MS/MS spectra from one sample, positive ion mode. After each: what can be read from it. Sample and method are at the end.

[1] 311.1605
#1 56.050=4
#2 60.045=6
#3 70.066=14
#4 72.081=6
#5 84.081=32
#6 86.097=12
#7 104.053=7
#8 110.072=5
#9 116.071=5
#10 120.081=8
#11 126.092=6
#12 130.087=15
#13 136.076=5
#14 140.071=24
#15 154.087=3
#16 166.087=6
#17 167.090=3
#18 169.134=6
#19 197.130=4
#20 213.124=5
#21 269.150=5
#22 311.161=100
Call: Best ion formula, uncertain: C15H23N2O5+. Estimated probability 0.72. RT = 1.1 min.
Fragment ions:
  m/z 311.161 C15H23N2O5+ (precursor)
  m/z 269.150 C13H21N2O4+
  m/z 213.124 C10H17N2O3+
  m/z 197.130 C10H17N2O2+
  m/z 169.134 C9H17N2O+
  m/z 166.087 C9H12NO2+
  m/z 154.087 C8H12NO2+
  m/z 140.071 C7H10NO2+
  m/z 136.076 C8H10NO+
  m/z 130.087 C6H12NO2+
  m/z 126.092 C7H12NO+
  m/z 120.081 C8H10N+
  m/z 116.071 C5H10NO2+
  m/z 86.097 C5H12N+
  m/z 84.081 C5H10N+
  m/z 72.081 C4H10N+
  m/z 70.066 C4H8N+
  m/z 60.045 C2H6NO+
  m/z 56.050 C3H6N+

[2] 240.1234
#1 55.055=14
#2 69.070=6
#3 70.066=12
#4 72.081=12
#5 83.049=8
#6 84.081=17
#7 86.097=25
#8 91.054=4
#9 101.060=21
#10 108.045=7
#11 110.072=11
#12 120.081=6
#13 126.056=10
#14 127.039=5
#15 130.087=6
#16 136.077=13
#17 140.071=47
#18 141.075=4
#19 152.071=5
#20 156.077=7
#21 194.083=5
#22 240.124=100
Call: Ion C12H18NO4+, likely [M+H]+ of C12H17NO4; structure open. Estimated probability 0.81. RT = 1.2 min.
Fragment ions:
  m/z 240.124 C12H18NO4+ (precursor)
  m/z 194.083 C10H12NO3+
  m/z 152.071 C8H10NO2+
  m/z 140.071 C7H10NO2+
  m/z 136.077 C8H10NO+
  m/z 130.087 C6H12NO2+
  m/z 127.039 C6H7O3+
  m/z 126.056 C6H8NO2+
  m/z 120.081 C8H10N+
  m/z 108.045 C6H6NO+
  m/z 101.060 C5H9O2+
  m/z 91.054 C7H7+
  m/z 86.097 C5H12N+
  m/z 84.081 C5H10N+
  m/z 83.049 C5H7O+
  m/z 72.081 C4H10N+
  m/z 70.066 C4H8N+
  m/z 69.070 C5H9+
  m/z 55.055 C4H7+

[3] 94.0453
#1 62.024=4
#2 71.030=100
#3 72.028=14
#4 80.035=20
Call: Unassigned. RT = 1.3 min

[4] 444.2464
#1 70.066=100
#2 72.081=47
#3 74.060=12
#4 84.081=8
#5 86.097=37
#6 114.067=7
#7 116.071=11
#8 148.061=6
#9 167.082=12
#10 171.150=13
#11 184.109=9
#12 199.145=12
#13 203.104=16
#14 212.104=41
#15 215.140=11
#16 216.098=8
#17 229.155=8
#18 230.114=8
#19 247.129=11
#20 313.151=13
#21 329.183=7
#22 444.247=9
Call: Ion C19H34N5O7+, likely [M+H]+ of C19H33N5O7; structure open. Estimated probability 0.99. RT = 1.3 min.
Fragment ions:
  m/z 444.247 C19H34N5O7+ (precursor)
  m/z 329.183 C14H25N4O5+
  m/z 313.151 C13H21N4O5+
  m/z 247.129 C10H19N2O5+
  m/z 230.114 C9H16N3O4+
  m/z 229.155 C11H21N2O3+
  m/z 216.098 C8H14N3O4+
  m/z 215.140 C10H19N2O3+
  m/z 212.104 C9H14N3O3+
  m/z 203.104 C8H15N2O4+
  m/z 199.145 C10H19N2O2+
  m/z 184.109 C8H14N3O2+
  m/z 171.150 C9H19N2O+
  m/z 167.082 C8H11N2O2+
  m/z 148.061 C5H10NO4+
  m/z 116.071 C5H10NO2+
  m/z 114.067 C4H8N3O+
  m/z 86.097 C5H12N+
  m/z 84.081 C5H10N+
  m/z 74.060 C3H8NO+
  m/z 72.081 C4H10N+
  m/z 70.066 C4H8N+

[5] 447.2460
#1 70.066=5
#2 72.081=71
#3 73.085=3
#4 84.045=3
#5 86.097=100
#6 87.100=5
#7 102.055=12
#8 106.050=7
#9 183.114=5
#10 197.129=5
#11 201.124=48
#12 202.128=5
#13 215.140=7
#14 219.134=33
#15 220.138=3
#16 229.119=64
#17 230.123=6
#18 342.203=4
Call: Ion C19H35N4O8+, likely [M+H]+ of C19H34N4O8; structure open. Class: Polypeptides. Estimated probability 1.00. RT = 1.3 min.
Fragment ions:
  m/z 229.119 C10H17N2O4+
  m/z 219.134 C9H19N2O4+
  m/z 215.140 C10H19N2O3+
  m/z 201.124 C9H17N2O3+
  m/z 197.129 C10H17N2O2+
  m/z 183.114 C9H15N2O2+
  m/z 106.050 C3H8NO3+
  m/z 102.055 C4H8NO2+
  m/z 86.097 C5H12N+
  m/z 72.081 C4H10N+
  m/z 70.066 C4H8N+
Chance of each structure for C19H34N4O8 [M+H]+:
  CCC(C)C(NC(=O)C(CCC(=O)O)NC(=O)C(N)C(C)C)C(=O)NC(CO)C(=O)O (in silico) (0.16)
  not listed (0.84)

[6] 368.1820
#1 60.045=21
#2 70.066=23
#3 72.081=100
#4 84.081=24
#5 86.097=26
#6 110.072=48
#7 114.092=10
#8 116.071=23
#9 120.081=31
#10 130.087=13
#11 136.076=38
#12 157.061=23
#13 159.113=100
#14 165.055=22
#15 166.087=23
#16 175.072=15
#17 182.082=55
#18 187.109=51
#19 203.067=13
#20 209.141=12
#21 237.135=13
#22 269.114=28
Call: Ion C17H26N3O6+, likely [M+H]+ of C17H25N3O6; structure open. Class: Polypeptides. Estimated probability 0.99. RT = 1.3 min.
Fragment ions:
  m/z 269.114 C12H17N2O5+
  m/z 203.067 C7H11N2O5+
  m/z 187.109 C8H15N2O3+
  m/z 182.082 C9H12NO3+
  m/z 175.072 C6H11N2O4+
  m/z 166.087 C9H12NO2+
  m/z 165.055 C9H9O3+
  m/z 159.113 C7H15N2O2+
  m/z 157.061 C6H9N2O3+
  m/z 136.076 C8H10NO+
  m/z 130.087 C6H12NO2+
  m/z 120.081 C8H10N+
  m/z 116.071 C5H10NO2+
  m/z 114.092 C6H12NO+
  m/z 110.072 C5H8N3+
  m/z 86.097 C5H12N+
  m/z 84.081 C5H10N+
  m/z 72.081 C4H10N+
  m/z 70.066 C4H8N+
  m/z 60.045 C2H6NO+
Chance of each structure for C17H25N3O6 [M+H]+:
  Val-Ser-Tyr, CC(C)C(N)C(=O)NC(CO)C(=O)NC(Cc1ccc(O)cc1)C(=O)O (0.43)
  not listed (0.57)

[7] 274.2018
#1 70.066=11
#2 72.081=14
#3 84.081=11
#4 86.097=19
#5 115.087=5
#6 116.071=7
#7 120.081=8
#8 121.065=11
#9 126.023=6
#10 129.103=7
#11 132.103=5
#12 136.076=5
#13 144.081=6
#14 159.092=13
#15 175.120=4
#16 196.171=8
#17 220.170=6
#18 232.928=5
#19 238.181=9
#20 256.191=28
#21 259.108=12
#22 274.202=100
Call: Ion C14H28NO4+, likely [M+H]+ of C14H27NO4; structure open. Estimated probability 0.78. RT = 1.3 min.
Fragment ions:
  m/z 274.202 C14H28NO4+ (precursor)
  m/z 256.191 C14H26NO3+
  m/z 238.181 C14H24NO2+
  m/z 220.170 C14H22NO+
  m/z 196.171 C12H22NO+
  m/z 144.081 C10H10N+
  m/z 136.076 C8H10NO+
  m/z 132.103 C6H14NO2+
  m/z 121.065 C8H9O+
  m/z 120.081 C8H10N+
  m/z 116.071 C5H10NO2+
  m/z 86.097 C5H12N+
  m/z 84.081 C5H10N+
  m/z 72.081 C4H10N+
  m/z 70.066 C4H8N+
Chance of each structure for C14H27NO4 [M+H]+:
  CC1NC(CCCCCC(O)CC(=O)O)CCC1O (in silico) (0.09)
  2-(nonylamino)pentanedioic acid, CCCCCCCCCNC(CCC(=O)O)C(=O)O (0.04)
  not listed (0.87)

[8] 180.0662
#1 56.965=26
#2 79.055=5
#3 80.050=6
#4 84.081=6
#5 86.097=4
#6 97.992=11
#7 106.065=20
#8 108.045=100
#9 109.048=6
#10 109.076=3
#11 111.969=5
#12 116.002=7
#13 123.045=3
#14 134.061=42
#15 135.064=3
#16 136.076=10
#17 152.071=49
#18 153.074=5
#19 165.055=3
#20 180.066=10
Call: Composition C9H10NO3+; not identified further. Estimated probability 0.99. RT = 1.4 min.
Fragment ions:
  m/z 180.066 C9H10NO3+ (precursor)
  m/z 152.071 C8H10NO2+
  m/z 136.076 C8H10NO+
  m/z 134.061 C8H8NO+
  m/z 108.045 C6H6NO+
  m/z 106.065 C7H8N+
  m/z 80.050 C5H6N+
  m/z 79.055 C6H7+
Chance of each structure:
  2-[2-formyl-5-(hydroxymethyl)pyrrol-1-yl]propanoic acid, CC(C(=O)O)n1c(C=O)ccc1CO as [M+H-H2O]+ (in silico) (0.12)
  CC1C(=O)OCc2ccc(C=O)n21 as [M+H]+ (0.08)
  not listed (0.80)

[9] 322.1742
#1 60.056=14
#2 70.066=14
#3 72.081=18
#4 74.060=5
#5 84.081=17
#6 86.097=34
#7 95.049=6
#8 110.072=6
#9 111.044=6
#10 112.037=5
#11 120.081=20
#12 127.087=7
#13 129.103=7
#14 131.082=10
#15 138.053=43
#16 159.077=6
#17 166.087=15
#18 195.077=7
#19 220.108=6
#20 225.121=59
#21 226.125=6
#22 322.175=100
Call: Ion C14H25N3NaO4+, likely [M+Na]+ of C14H25N3O4; structure open. Estimated probability 0.96. RT = 1.4 min.
Fragment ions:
  m/z 322.175 C14H25N3NaO4+ (precursor)
  m/z 225.121 C9H18N2NaO3+
  m/z 220.108 C11H14N3O2+
  m/z 195.077 C9H11N2O3+
  m/z 166.087 C9H12NO2+
  m/z 159.077 C6H11N2O3+
  m/z 138.053 C5H9NNaO2+
  m/z 131.082 C5H11N2O2+
  m/z 129.103 C6H13N2O+
  m/z 127.087 C6H11N2O+
  m/z 120.081 C8H10N+
  m/z 112.037 C3H7NNaO2+
  m/z 111.044 C6H7O2+
  m/z 110.072 C5H8N3+
  m/z 95.049 C6H7O+
  m/z 86.097 C5H12N+
  m/z 84.081 C5H10N+
  m/z 74.060 C3H8NO+
  m/z 72.081 C4H10N+
  m/z 70.066 C4H8N+

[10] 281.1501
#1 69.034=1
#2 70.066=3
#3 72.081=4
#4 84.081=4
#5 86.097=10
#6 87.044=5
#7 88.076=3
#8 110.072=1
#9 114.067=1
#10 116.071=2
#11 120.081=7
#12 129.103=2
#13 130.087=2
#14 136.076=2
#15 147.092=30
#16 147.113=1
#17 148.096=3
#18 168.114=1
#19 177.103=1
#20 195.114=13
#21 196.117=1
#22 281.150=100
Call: Best ion formula, uncertain: C14H21N2O4+. Estimated probability 0.82. RT = 1.4 min.
Fragment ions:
  m/z 281.150 C14H21N2O4+ (precursor)
  m/z 195.114 C10H15N2O2+
  m/z 177.103 C10H13N2O+
  m/z 147.113 C6H15N2O2+
  m/z 147.092 C9H11N2+
  m/z 136.076 C8H10NO+
  m/z 130.087 C6H12NO2+
  m/z 129.103 C6H13N2O+
  m/z 120.081 C8H10N+
  m/z 116.071 C5H10NO2+
  m/z 88.076 C4H10NO+
  m/z 87.044 C4H7O2+
  m/z 86.097 C5H12N+
  m/z 84.081 C5H10N+
  m/z 72.081 C4H10N+
  m/z 70.066 C4H8N+
  m/z 69.034 C4H5O+

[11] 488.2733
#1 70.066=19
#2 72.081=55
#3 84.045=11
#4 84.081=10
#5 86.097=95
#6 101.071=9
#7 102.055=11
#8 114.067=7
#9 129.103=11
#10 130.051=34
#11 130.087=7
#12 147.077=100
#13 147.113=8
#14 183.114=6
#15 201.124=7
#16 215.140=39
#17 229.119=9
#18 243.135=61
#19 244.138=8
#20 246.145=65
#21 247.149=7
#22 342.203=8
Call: Ion C21H38N5O8+, likely [M+H]+ of C21H37N5O8; structure open. Estimated probability 0.97. RT = 1.4 min.
Fragment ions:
  m/z 342.203 C16H28N3O5+
  m/z 246.145 C10H20N3O4+
  m/z 243.135 C11H19N2O4+
  m/z 229.119 C10H17N2O4+
  m/z 215.140 C10H19N2O3+
  m/z 201.124 C9H17N2O3+
  m/z 183.114 C9H15N2O2+
  m/z 147.113 C6H15N2O2+
  m/z 147.077 C5H11N2O3+
  m/z 130.087 C6H12NO2+
  m/z 130.051 C5H8NO3+
  m/z 129.103 C6H13N2O+
  m/z 114.067 C4H8N3O+
  m/z 102.055 C4H8NO2+
  m/z 101.071 C4H9N2O+
  m/z 86.097 C5H12N+
  m/z 84.081 C5H10N+
  m/z 84.045 C4H6NO+
  m/z 72.081 C4H10N+
  m/z 70.066 C4H8N+

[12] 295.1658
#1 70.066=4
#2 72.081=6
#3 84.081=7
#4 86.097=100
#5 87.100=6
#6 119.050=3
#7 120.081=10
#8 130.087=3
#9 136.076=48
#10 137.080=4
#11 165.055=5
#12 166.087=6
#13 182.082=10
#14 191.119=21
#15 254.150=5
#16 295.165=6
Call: [M+H]+ of C15H22N2O4: H-Leu-Tyr-OH, CC(C)CC(N)C(=O)NC(Cc1ccc(O)cc1)C(=O)O, or an isomer much like it. Estimated probability 0.95. RT = 1.5 min.
Fragment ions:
  m/z 295.165 C15H23N2O4+ (precursor)
  m/z 191.119 C11H15N2O+
  m/z 182.082 C9H12NO3+
  m/z 166.087 C9H12NO2+
  m/z 165.055 C9H9O3+
  m/z 136.076 C8H10NO+
  m/z 120.081 C8H10N+
  m/z 86.097 C5H12N+
  m/z 84.081 C5H10N+
  m/z 72.081 C4H10N+
Chance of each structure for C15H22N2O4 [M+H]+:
  H-Leu-Tyr-OH, CC(C)CC(N)C(=O)NC(Cc1ccc(O)cc1)C(=O)O (0.45)
  Ile-Tyr, CCC(C)C(N)C(=O)NC(Cc1ccc(O)cc1)C(=O)O (0.07)
  not listed (0.48)

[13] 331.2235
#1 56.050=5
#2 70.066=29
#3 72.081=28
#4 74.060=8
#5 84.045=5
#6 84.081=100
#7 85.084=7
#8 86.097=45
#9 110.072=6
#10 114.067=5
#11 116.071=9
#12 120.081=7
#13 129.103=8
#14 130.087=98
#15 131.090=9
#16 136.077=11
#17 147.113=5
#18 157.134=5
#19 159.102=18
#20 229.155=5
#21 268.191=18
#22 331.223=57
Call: Ion C16H31N2O5+, likely [M+H]+ of C16H30N2O5; structure open. Estimated probability 0.90. RT = 1.5 min.
Fragment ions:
  m/z 331.223 C16H31N2O5+ (precursor)
  m/z 268.191 C15H26NO3+
  m/z 229.155 C11H21N2O3+
  m/z 159.102 C8H15O3+
  m/z 157.134 C8H17N2O+
  m/z 147.113 C6H15N2O2+
  m/z 136.077 C8H10NO+
  m/z 130.087 C6H12NO2+
  m/z 129.103 C6H13N2O+
  m/z 120.081 C8H10N+
  m/z 116.071 C5H10NO2+
  m/z 86.097 C5H12N+
  m/z 84.081 C5H10N+
  m/z 84.045 C4H6NO+
  m/z 74.060 C3H8NO+
  m/z 72.081 C4H10N+
  m/z 70.066 C4H8N+
  m/z 56.050 C3H6N+
Chance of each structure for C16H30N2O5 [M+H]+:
  NC(CCCCNC(=O)CCCCCCCCC(=O)O)C(=O)O (in silico) (0.12)
  NCCCCC(NC(=O)CCCCCCCCC(=O)O)C(=O)O (in silico) (0.07)
  not listed (0.81)

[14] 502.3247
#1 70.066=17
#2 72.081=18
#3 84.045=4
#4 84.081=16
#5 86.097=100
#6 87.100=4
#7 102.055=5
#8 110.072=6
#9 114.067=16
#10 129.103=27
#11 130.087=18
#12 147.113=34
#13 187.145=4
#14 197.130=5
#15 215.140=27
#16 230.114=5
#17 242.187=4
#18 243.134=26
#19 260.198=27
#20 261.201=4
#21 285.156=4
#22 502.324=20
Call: Ion C23H44N5O7+, likely [M+H]+ of C23H43N5O7; structure open. Class: Polypeptides. Estimated probability 0.97. RT = 1.6 min.
Fragment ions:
  m/z 502.324 C23H44N5O7+ (precursor)
  m/z 260.198 C12H26N3O3+
  m/z 243.134 C11H19N2O4+
  m/z 242.187 C12H24N3O2+
  m/z 230.114 C9H16N3O4+
  m/z 215.140 C10H19N2O3+
  m/z 197.130 C10H17N2O2+
  m/z 147.113 C6H15N2O2+
  m/z 130.087 C6H12NO2+
  m/z 129.103 C6H13N2O+
  m/z 114.067 C4H8N3O+
  m/z 110.072 C5H8N3+
  m/z 102.055 C4H8NO2+
  m/z 86.097 C5H12N+
  m/z 84.081 C5H10N+
  m/z 84.045 C4H6NO+
  m/z 72.081 C4H10N+
  m/z 70.066 C4H8N+

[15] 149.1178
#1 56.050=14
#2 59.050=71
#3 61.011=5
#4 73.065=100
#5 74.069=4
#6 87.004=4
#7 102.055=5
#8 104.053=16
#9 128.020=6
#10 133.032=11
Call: Ion C7H17O3+, likely [M+H]+ of C7H16O3; structure open. Class: Organooxygen compounds. Estimated probability 0.91. RT = 1.6 min.
Fragment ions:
  m/z 73.065 C4H9O+
  m/z 59.050 C3H7O+
Chance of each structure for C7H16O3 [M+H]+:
  1-(1-methoxypropan-2-yloxy)propan-2-ol, COCC(C)OCC(C)O (0.12)
  2-(2-methoxypropoxy)propan-1-ol, COC(C)COC(C)CO (0.05)
  not listed (0.83)

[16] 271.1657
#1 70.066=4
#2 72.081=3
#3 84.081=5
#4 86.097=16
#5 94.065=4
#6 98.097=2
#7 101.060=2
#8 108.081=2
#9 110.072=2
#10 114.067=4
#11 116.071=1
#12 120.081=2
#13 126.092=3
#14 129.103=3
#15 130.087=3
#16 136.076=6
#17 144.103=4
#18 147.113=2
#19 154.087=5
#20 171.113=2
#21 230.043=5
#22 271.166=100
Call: Best ion formula, uncertain: C13H23N2O4+. Estimated probability 0.50. RT = 1.6 min.
Fragment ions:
  m/z 271.166 C13H23N2O4+ (precursor)
  m/z 171.113 C8H15N2O2+
  m/z 154.087 C8H12NO2+
  m/z 147.113 C6H15N2O2+
  m/z 144.103 C7H14NO2+
  m/z 136.076 C8H10NO+
  m/z 130.087 C6H12NO2+
  m/z 129.103 C6H13N2O+
  m/z 126.092 C7H12NO+
  m/z 120.081 C8H10N+
  m/z 116.071 C5H10NO2+
  m/z 108.081 C7H10N+
  m/z 101.060 C5H9O2+
  m/z 98.097 C6H12N+
  m/z 94.065 C6H8N+
  m/z 86.097 C5H12N+
  m/z 84.081 C5H10N+
  m/z 72.081 C4H10N+
  m/z 70.066 C4H8N+

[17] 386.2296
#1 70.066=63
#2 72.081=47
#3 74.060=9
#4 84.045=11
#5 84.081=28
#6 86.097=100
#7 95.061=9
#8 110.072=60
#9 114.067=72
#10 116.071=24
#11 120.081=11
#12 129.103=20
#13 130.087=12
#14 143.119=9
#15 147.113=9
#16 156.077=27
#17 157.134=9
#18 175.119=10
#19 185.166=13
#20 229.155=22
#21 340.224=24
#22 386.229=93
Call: Ion C18H32N3O6+, likely [M+H]+ of C18H31N3O6; structure open. Estimated probability 0.82. RT = 1.6 min.
Fragment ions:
  m/z 386.229 C18H32N3O6+ (precursor)
  m/z 340.224 C17H30N3O4+
  m/z 229.155 C11H21N2O3+
  m/z 185.166 C10H21N2O+
  m/z 157.134 C8H17N2O+
  m/z 156.077 C6H10N3O2+
  m/z 147.113 C6H15N2O2+
  m/z 143.119 C7H15N2O+
  m/z 130.087 C6H12NO2+
  m/z 129.103 C6H13N2O+
  m/z 120.081 C8H10N+
  m/z 114.067 C4H8N3O+
  m/z 110.072 C5H8N3+
  m/z 95.061 C5H7N2+
  m/z 86.097 C5H12N+
  m/z 84.081 C5H10N+
  m/z 84.045 C4H6NO+
  m/z 74.060 C3H8NO+
  m/z 72.081 C4H10N+
  m/z 70.066 C4H8N+

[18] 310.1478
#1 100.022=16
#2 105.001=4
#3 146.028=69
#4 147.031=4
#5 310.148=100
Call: Formula only (level 4): C16H23NO3S, [M+H]+. RT = 1.7 min.
Fragment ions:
  m/z 310.148 C16H24NO3S+ (precursor)
  m/z 146.028 C5H8NO2S+
  m/z 105.001 C3H5O2S+
  m/z 100.022 C4H6NS+

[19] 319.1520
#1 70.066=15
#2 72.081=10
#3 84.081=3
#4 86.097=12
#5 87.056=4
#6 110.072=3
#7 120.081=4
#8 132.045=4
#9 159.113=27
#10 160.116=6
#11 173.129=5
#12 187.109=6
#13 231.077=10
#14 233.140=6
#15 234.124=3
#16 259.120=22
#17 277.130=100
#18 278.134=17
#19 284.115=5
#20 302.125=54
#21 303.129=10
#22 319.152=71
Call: Best ion formula, uncertain: C14H19N6O3+. Estimated probability 0.77. RT = 1.7 min.
Fragment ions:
  m/z 319.152 C14H19N6O3+ (precursor)
  m/z 302.125 C14H16N5O3+
  m/z 284.115 C14H14N5O2+
  m/z 277.130 C13H17N4O3+
  m/z 259.120 C13H15N4O2+
  m/z 233.140 C12H17N4O+
  m/z 231.077 C12H11N2O3+
  m/z 187.109 C8H15N2O3+
  m/z 159.113 C7H15N2O2+
  m/z 87.056 C3H7N2O+
  m/z 86.097 C5H12N+
  m/z 72.081 C4H10N+
  m/z 70.066 C4H8N+

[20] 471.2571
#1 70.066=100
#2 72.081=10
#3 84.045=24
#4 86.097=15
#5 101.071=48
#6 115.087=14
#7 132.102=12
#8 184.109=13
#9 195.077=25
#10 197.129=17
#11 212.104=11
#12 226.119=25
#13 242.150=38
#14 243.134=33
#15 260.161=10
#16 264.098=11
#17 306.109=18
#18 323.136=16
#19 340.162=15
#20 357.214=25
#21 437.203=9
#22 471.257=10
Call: Ion C20H35N6O7+, likely [M+H]+ of C20H34N6O7; structure open. Estimated probability 1.00. RT = 1.7 min.
Fragment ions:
  m/z 471.257 C20H35N6O7+ (precursor)
  m/z 357.214 C16H29N4O5+
  m/z 340.162 C14H22N5O5+
  m/z 323.136 C14H19N4O5+
  m/z 264.098 C12H14N3O4+
  m/z 260.161 C11H22N3O4+
  m/z 243.134 C11H19N2O4+
  m/z 242.150 C11H20N3O3+
  m/z 226.119 C10H16N3O3+
  m/z 212.104 C9H14N3O3+
  m/z 197.129 C10H17N2O2+
  m/z 195.077 C9H11N2O3+
  m/z 184.109 C8H14N3O2+
  m/z 132.102 C6H14NO2+
  m/z 115.087 C5H11N2O+
  m/z 101.071 C4H9N2O+
  m/z 86.097 C5H12N+
  m/z 84.045 C4H6NO+
  m/z 72.081 C4H10N+
  m/z 70.066 C4H8N+
Chance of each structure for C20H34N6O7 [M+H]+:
  CC(C)CC(NC(=O)C(CCC(N)=O)NC(=O)C1CCCN1C(=O)C(N)CC(N)=O)C(=O)O (in silico) (0.09)
  CCC(C)C(NC(=O)C(CCC(N)=O)NC(=O)C1CCCN1C(=O)C(N)CC(N)=O)C(=O)O (in silico) (0.04)
  not listed (0.87)

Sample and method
Organism or sample type: Mus musculus
Acquired on: Q-Exactive
Study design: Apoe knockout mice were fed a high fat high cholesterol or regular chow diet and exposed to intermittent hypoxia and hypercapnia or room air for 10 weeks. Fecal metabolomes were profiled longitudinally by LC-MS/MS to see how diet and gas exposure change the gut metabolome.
Material: feces
Genotype: Apoe knockout
Title: ApoEKO IHC mousegut
MassIVE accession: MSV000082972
